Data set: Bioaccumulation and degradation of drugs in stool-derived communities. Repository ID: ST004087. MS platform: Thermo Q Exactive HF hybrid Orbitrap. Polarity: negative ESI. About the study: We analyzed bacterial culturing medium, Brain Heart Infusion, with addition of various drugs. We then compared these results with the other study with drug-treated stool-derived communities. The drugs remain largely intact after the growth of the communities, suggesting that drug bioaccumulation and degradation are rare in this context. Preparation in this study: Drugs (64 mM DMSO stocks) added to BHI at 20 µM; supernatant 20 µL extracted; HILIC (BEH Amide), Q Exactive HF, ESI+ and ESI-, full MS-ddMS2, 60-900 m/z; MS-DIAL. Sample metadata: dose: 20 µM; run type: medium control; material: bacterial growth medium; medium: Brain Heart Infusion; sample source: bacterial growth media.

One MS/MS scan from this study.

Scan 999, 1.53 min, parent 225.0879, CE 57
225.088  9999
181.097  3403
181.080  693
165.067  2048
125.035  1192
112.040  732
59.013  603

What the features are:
999 (225.0879): Composition C10H13N2O4-; not identified further.
Fragment ions: 59.013: C2H3O2-; 112.040: C5H6NO2-; 125.035: C5H5N2O2-; 165.067: C8H9N2O2-; 181.097: C9H13N2O2-; 225.088: C10H13N2O4- precursor
